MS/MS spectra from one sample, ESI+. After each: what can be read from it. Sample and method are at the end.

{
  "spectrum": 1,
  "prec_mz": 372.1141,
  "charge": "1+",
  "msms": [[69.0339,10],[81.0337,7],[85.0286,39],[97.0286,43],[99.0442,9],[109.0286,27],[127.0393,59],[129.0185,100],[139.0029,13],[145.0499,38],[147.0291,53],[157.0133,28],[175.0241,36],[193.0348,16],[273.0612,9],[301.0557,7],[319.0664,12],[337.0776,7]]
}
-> C12H22NO12+; most likely C12H18O12 as [M+NH4]+. No structure assigned. Retention 17 s.
Structure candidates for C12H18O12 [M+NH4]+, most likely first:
- O=CC(O)C(O)C(O)C(O)COC(=O)CC(O)(CC(=O)O)C(=O)O 0.08
- O=C(O)CC(O)(CC(=O)OCC1OC(O)C(O)C(O)C1O)C(=O)O (in silico) 0.03
- none of these 0.89
Peak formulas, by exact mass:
- m/z 337.0776 C12H17O11+ (loss of H2O + NH3)
- m/z 319.0664 C12H15O10+ (loss of 2 H2O + NH3)
- m/z 301.0557 C12H13O9+ (loss of H9NO3)
- m/z 273.0612 C11H13O8+ (loss of CH9NO4)
- m/z 193.0348 C6H9O7+
- m/z 175.0241 C6H7O6+
- m/z 157.0133 C6H5O5+
- m/z 147.0291 C5H7O5+
- m/z 145.0499 C6H9O4+
- m/z 129.0185 C5H5O4+
- m/z 127.0393 C6H7O3+
- m/z 109.0286 C6H5O2+
- m/z 99.0442 C5H7O2+
- m/z 97.0286 C5H5O2+
- m/z 85.0286 C4H5O2+
- m/z 81.0337 C5H5O+
- m/z 69.0339 C4H5O+

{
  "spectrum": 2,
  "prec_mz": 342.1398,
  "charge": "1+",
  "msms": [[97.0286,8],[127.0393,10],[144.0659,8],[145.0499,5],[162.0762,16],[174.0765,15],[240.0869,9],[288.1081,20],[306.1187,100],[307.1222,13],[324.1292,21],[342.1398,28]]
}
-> C12H24NO10+; most likely C12H23NO10 as [M+H]+. No structure assigned. Retention 15 s.
Peak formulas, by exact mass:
- m/z 342.1398 C12H24NO10+ precursor
- m/z 324.1292 C12H22NO9+ (loss of H2O)
- m/z 306.1187 C12H20NO8+ (loss of 2 H2O)
- m/z 288.1081 C12H18NO7+ (loss of 3 H2O)
- m/z 240.0869 C11H14NO5+
- m/z 174.0765 C7H12NO4+
- m/z 162.0762 C6H12NO4+
- m/z 145.0499 C6H9O4+
- m/z 144.0659 C6H10NO3+
- m/z 127.0393 C6H7O3+
- m/z 97.0286 C5H5O2+

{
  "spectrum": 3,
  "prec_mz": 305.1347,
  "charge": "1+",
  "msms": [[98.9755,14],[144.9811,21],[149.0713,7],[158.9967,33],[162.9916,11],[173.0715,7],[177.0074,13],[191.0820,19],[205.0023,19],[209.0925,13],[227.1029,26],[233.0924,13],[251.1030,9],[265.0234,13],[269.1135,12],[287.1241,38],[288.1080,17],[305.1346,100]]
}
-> Composition C12H21N2O7+; not identified further. Retention 17 s.
Structure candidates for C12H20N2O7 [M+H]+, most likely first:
- Deoxyfructosazine, OCC(O)C(O)Cc1cnc(C(O)C(O)C(O)CO)cn1 0.31
- OCC(O)C(O)Cc1cncc(C(O)C(O)C(O)CO)n1 0.22
- none of these 0.47
Peak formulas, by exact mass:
- m/z 305.1346 C12H21N2O7+ precursor
- m/z 288.1080 C12H18NO7+ (loss of NH3)
- m/z 287.1241 C12H19N2O6+ (loss of H2O)
- m/z 269.1135 C12H17N2O5+ (loss of 2 H2O)
- m/z 251.1030 C12H15N2O4+ (loss of 3 H2O)
- m/z 233.0924 C12H13N2O3+ (loss of H8O4)
- m/z 227.1029 C10H15N2O4+ (loss of C2H6O3)
- m/z 209.0925 C10H13N2O3+ (loss of C2H8O4)
- m/z 191.0820 C10H11N2O2+
- m/z 173.0715 C10H9N2O+
- m/z 149.0713 C8H9N2O+

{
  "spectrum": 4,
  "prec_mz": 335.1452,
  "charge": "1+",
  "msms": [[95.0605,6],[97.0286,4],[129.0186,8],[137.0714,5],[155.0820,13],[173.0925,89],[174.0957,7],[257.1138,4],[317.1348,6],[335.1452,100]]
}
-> C13H23N2O8+; most likely C13H22N2O8 as [M+H]+. No structure assigned. Retention 17 s.
Peak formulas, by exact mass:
- m/z 335.1452 C13H23N2O8+ precursor
- m/z 317.1348 C13H21N2O7+ (loss of H2O)
- m/z 257.1138 C11H17N2O5+ (loss of C2H6O3)
- m/z 173.0925 C7H13N2O3+
- m/z 155.0820 C7H11N2O2+
- m/z 137.0714 C7H9N2O+
- m/z 129.0186 C5H5O4+
- m/z 97.0286 C5H5O2+
- m/z 95.0605 C5H7N2+

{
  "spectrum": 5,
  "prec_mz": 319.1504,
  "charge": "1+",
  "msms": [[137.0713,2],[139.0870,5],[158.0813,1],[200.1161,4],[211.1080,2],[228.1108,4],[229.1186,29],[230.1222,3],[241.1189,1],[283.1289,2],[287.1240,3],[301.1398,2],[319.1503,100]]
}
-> Precursor ion composition C13H23N2O7+; no structure assigned. Retention 15 s.
Peak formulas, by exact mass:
- m/z 319.1503 C13H23N2O7+ precursor
- m/z 301.1398 C13H21N2O6+ (loss of H2O)
- m/z 287.1240 C12H19N2O6+ (loss of CH4O)
- m/z 283.1289 C13H19N2O5+ (loss of 2 H2O)
- m/z 241.1189 C11H17N2O4+ (loss of C2H6O3)
- m/z 229.1186 C10H17N2O4+ (loss of C3H6O3)
- m/z 228.1108 C10H16N2O4+•
- m/z 211.1080 C10H15N2O3+
- m/z 158.0813 C7H12NO3+
- m/z 139.0870 C7H11N2O+
- m/z 137.0713 C7H9N2O+

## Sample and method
MS platform: Q Exactive
Study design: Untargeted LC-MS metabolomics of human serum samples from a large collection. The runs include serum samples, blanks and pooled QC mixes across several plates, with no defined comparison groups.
Sample metadata: run type: blank
Dataset: U19 T1000 Serum Untargeted Metabolomics
Keywords: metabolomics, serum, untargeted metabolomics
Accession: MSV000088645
